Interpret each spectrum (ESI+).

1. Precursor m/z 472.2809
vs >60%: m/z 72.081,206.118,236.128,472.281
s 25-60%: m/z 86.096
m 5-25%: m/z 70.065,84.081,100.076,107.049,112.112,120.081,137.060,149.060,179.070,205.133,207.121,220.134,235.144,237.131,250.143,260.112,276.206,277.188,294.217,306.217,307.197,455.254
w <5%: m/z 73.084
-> Ion C26H38N3O5+, likely [M+H]+ of C26H37N3O5; structure open. Class: Phenols. Estimated probability 0.94. Retention 146 s.
Peak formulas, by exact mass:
- m/z 70.065 C4H8N+
- m/z 72.081 C4H10N+
- m/z 84.081 C5H10N+
- m/z 86.096 C5H12N+
- m/z 100.076 C5H10NO+
- m/z 107.049 C7H7O+
- m/z 112.112 C7H14N+
- m/z 120.081 C8H10N+
- m/z 137.060 C8H9O2+
- m/z 149.060 C9H9O2+
- m/z 179.070 C10H11O3+
- m/z 205.133 C12H17N2O+
- m/z 206.118 C12H16NO2+
- m/z 220.134 C13H18NO2+
- m/z 235.144 C13H19N2O2+
- m/z 236.128 C13H18NO3+
- m/z 250.143 C14H20NO3+
- m/z 276.206 C16H26N3O+
- m/z 294.217 C16H28N3O2+
- m/z 306.217 C17H28N3O2+
- m/z 455.254 C26H35N2O5+ (NH3 lost)
- m/z 472.281 C26H38N3O5+ (precursor)
Chance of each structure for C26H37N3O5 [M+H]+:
- COc1cc(CCC(=O)NCCCN(CCCCN)C(=O)CCc2ccc(O)cc2)ccc1O (in silico), p=12%
- COc1cc(CCC(=O)N(CCCCN)CCCNC(=O)CCc2ccc(O)cc2)ccc1O (in silico), p=5%
- none of these, p=83%

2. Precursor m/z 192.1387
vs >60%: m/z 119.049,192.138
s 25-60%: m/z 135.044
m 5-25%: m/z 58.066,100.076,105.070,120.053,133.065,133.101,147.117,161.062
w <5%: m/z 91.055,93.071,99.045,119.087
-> Ion C12H18NO+, likely [M+H]+ of C12H17NO; structure open. Estimated probability 0.97. Retention 236 s.
Peak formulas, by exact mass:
- m/z 58.066 C3H8N+
- m/z 91.055 C7H7+
- m/z 100.076 C5H10NO+ (C7H8 lost)
- m/z 105.070 C8H9+ (C4H9NO lost)
- m/z 119.049 C8H7O+ (C4H11N lost)
- m/z 133.065 C9H9O+ (C3H9N lost)
- m/z 133.101 C10H13+ (C2H5NO lost)
- m/z 147.117 C11H15+ (CH3NO lost)
- m/z 192.138 C12H18NO+ (precursor)
Chance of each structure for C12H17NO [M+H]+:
- DEET, CCN(CC)C(=O)c1cccc(C)c1, p=28%
- N,N-diethyl-4-methylbenzamide, CCN(CC)C(=O)c1ccc(C)cc1, p=6%
- N,N-diethyl-2-methylbenzamide, CCN(CC)C(=O)c1ccccc1C, p=4%
- none of these, p=62%

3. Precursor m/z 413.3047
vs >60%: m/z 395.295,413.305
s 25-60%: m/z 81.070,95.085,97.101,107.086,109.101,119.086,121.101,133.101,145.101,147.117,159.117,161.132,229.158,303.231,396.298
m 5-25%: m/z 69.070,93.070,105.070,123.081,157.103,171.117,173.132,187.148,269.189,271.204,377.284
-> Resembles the [M+H-2H2O]+ spectrum of 3-Dehydrocholic acid (CC(CCC(=O)O)C1CCC2C3C(O)CC4CC(=O)CCC4(C)C3CC(O)C12C, m/z 371.2581); the precursor differs by +C3H6. 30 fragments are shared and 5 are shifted. That gives C27H41O3+. Treat the relationship as a lead only. Retention 262 s.
Peak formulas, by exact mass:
- m/z 95.085 C7H11+
- m/z 105.070 C8H9+
- m/z 107.086 C8H11+
- m/z 109.101 C8H13+
- m/z 119.086 C9H11+
- m/z 121.101 C9H13+
- m/z 123.081 C8H11O+
- m/z 133.101 C10H13+
- m/z 145.101 C11H13+
- m/z 147.117 C11H15+
- m/z 159.117 C12H15+
- m/z 161.132 C12H17+
- m/z 171.117 C13H15+
- m/z 173.132 C13H17+
- m/z 187.148 C14H19+
- m/z 229.158 C16H21O+
- m/z 271.204 C19H27O+
- m/z 303.231 C20H31O2+
- m/z 377.284 C27H37O+ (2 H2O lost)
- m/z 395.295 C27H39O2+ (H2O lost)
- m/z 413.305 C27H41O3+ (precursor)

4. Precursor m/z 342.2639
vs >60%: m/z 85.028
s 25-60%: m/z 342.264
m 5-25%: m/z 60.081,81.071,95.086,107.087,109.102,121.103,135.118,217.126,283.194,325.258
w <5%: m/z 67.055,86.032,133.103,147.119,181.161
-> Ion formula C19H36NO4+; adduct and structure open. Class: Fatty Acyls. Estimated probability 1.00. Retention 264 s.
Peak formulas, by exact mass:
- m/z 60.081 C3H10N+
- m/z 67.055 C5H7+
- m/z 81.071 C6H9+
- m/z 85.028 C4H5O2+
- m/z 95.086 C7H11+
- m/z 107.087 C8H11+
- m/z 109.102 C8H13+
- m/z 342.264 C19H36NO4+ (precursor)

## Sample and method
Sample origin: Mus musculus
Instrument: Q-Exactive
Preparation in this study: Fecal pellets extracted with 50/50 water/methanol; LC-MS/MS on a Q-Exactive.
Treatment: room air control
Cage: 8
Material: feces
Medium: high-fat diet
Genotype: LDLR knockout
Setting: On counter
Extract: 50/50 water/methanol
Latitude and longitude as deposited: 32.84 N, 117.26 W
Time: collection 11
Dose: 6 weeks
Data set: Mouse Fecal Metabolites
Keywords: Mouse, Fecal, Feces
